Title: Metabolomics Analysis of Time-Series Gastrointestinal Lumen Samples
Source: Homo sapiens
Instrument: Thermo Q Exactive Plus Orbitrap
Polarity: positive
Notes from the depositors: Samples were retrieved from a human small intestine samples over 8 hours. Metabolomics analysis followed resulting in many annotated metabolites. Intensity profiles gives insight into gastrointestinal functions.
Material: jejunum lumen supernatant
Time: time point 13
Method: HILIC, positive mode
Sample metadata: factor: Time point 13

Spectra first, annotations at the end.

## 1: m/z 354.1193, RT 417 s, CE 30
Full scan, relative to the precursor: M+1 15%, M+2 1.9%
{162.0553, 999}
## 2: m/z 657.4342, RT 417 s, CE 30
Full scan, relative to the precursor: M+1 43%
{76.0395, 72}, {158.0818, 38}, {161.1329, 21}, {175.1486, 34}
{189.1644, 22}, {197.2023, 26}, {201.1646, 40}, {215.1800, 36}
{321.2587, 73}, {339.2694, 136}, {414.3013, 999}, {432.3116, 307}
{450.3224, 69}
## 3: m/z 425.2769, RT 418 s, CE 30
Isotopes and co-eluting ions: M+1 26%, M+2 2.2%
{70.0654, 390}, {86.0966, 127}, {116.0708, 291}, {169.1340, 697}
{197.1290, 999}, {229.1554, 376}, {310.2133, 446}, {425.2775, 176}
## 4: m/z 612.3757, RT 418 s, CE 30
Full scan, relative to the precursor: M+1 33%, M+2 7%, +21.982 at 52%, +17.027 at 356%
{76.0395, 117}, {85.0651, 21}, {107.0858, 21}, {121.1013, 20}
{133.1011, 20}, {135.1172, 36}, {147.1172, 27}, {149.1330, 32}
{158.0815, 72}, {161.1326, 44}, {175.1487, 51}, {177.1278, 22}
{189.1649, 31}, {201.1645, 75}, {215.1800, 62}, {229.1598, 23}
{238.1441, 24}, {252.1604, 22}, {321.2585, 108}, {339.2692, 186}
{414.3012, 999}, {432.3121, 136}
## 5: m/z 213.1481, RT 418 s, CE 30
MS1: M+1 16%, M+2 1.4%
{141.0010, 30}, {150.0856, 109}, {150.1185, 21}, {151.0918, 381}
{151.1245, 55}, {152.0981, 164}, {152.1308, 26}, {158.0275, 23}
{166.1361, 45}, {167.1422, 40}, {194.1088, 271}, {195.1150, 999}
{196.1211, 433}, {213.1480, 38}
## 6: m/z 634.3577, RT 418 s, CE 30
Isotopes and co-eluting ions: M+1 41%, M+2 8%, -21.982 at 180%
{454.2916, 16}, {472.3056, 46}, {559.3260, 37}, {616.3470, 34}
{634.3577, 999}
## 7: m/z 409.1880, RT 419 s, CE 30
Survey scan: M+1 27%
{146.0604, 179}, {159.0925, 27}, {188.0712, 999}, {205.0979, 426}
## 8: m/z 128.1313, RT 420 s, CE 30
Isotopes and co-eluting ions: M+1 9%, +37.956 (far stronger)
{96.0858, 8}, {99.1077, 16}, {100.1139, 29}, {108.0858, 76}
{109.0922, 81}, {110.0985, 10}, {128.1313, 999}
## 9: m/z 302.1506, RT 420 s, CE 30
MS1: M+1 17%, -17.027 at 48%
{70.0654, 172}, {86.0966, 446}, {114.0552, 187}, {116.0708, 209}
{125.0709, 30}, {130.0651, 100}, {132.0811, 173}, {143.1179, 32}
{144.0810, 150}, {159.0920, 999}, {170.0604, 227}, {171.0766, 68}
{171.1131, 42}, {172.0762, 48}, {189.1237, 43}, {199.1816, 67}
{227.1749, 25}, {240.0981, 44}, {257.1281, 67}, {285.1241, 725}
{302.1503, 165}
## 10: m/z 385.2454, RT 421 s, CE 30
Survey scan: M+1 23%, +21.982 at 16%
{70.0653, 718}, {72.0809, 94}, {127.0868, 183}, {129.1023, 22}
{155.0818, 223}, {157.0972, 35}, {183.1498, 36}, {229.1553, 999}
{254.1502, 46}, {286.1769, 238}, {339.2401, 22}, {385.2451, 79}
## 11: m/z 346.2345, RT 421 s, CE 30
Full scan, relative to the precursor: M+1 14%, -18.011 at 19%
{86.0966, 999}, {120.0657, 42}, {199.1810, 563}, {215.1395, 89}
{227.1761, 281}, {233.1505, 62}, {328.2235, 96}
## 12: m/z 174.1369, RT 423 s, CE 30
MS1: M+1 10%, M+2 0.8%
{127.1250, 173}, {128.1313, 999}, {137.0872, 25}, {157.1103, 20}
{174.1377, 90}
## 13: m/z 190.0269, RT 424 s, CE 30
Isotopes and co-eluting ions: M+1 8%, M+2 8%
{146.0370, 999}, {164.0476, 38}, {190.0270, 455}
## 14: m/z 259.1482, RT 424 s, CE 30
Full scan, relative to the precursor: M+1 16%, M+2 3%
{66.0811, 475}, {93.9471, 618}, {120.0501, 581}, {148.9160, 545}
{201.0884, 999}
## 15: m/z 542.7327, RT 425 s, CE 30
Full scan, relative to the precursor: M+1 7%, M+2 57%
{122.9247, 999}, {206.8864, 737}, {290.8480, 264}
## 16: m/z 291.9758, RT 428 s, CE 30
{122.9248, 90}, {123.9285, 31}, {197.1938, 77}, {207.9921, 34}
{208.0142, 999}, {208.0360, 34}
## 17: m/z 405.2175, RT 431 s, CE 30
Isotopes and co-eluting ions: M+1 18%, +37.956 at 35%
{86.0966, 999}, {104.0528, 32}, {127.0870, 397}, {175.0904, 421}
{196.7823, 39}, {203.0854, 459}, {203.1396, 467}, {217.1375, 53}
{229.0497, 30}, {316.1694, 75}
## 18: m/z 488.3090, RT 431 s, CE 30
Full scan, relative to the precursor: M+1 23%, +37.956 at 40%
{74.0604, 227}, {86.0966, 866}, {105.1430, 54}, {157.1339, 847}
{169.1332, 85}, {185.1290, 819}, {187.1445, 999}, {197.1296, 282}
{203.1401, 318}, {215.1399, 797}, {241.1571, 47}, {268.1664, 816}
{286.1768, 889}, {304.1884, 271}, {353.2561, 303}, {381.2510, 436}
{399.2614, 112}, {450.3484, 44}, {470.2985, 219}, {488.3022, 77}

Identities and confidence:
1 (354.1193): The ion is C16H20NO8+. Likely class: Organooxygen compounds.
2 (657.4342): Unknown.
3 (425.2769): C21H37N4O5+; most likely C21H36N4O5 as [M+H]+. No structure assigned. Likely class: Polypeptides.
4 (612.3757): C32H54NO10+; most likely C32H53NO10 as [M+H]+. No structure assigned. Likely class: Steroids and steroid derivatives.
Ranked candidates for C32H53NO10 [M+H]+: CC(CCC(=O)NCC(=O)O)C1CCC2C3C(O)CC4CC(OC5OC(CO)C(O)C(O)C5O)CCC4(C)C3CCC12C (in silico) 0.11; CC(CCC(=O)NCC(=O)O)C1CCC2C3CCC4CC(OC5OC(CO)C(O)C(O)C5O)CCC4(C)C3CC(O)C12C 0.06; none of these 0.83
5 (213.1481): Unknown.
6 (634.3577): C32H53NNaO10+; most likely C32H53NO10 as [M+Na]+. No structure assigned. Likely class: Steroids and steroid derivatives.
Ranked candidates for C32H53NO10 [M+Na]+: CC(CCC(=O)NCC(=O)O)C1CCC2C3CCC4CC(OC5OC(CO)C(O)C(O)C5O)CCC4(C)C3CC(O)C12C 0.17; CC(CCC(=O)NCC(=O)O)C1CCC2C3C(O)CC4CC(OC5OC(CO)C(O)C(O)C5O)CCC4(C)C3CCC12C (in silico) 0.05; none of these 0.78
7 (409.1880): The ion is C22H25N4O4+. Likely class: Indoles and derivatives.
Ranked candidates for C11H12N2O2 [2M+H]+: Tryptophan, NC(Cc1c[nH]c2ccccc12)C(=O)O 0.30; none of these 0.70
8 (128.1313): No confident match or formula.
9 (302.1506): Tentative: trp-pro (C16H19N3O3, [M+H]+), NC(Cc1c[nH]c2ccccc12)C(=O)N1CCCC1C(=O)O, or a close isomer. Compound class: Organic acids and derivatives / Carboxylic acids and derivatives.
10 (385.2454): C18H33N4O5+; most likely C18H32N4O5 as [M+H]+. No structure assigned. Likely class: Polypeptides.
Ranked candidates for C18H32N4O5 [M+H]+: CC(C)CC(NC(=O)C1CCCN1C(=O)CNC(=O)C(N)C(C)C)C(=O)O (in silico) 0.04; CCC(C)C(NC(=O)C1CCCN1C(=O)CNC(=O)C(N)C(C)C)C(=O)O (in silico) 0.04; CCC(C)C(NC(=O)C1CCCN1C(=O)C(NC(=O)CN)C(C)C)C(=O)O (in silico) 0.03; none of these 0.89
11 (346.2345): C16H32N3O5+; most likely C16H31N3O5 as [M+H]+. No structure assigned. Likely class: Polypeptides.
12 (174.1369): Unknown.
13 (190.0269): The ion is C8H9KNO2+. This ion alone may not settle the call.
14 (259.1482): No confident match or formula.
15 (542.7327): No annotation.
16 (291.9758): Unassigned.
17 (405.2175): C17H33N4O5S+; most likely C17H32N4O5S as [M+H]+. No structure assigned. Likely class: Polypeptides.
18 (488.3090): C22H42N5O7+; most likely C22H41N5O7 as [M+H]+. No structure assigned. Likely class: Carboxylic acids and derivatives.
Ranked candidates for C22H41N5O7 [M+H]+: CC(C)CC(NC(=O)C(C)N)C(=O)NC(C(=O)NC(CC(C)C)C(=O)NC(C)C(=O)O)C(C)O (in silico) 0.12; none of these 0.88
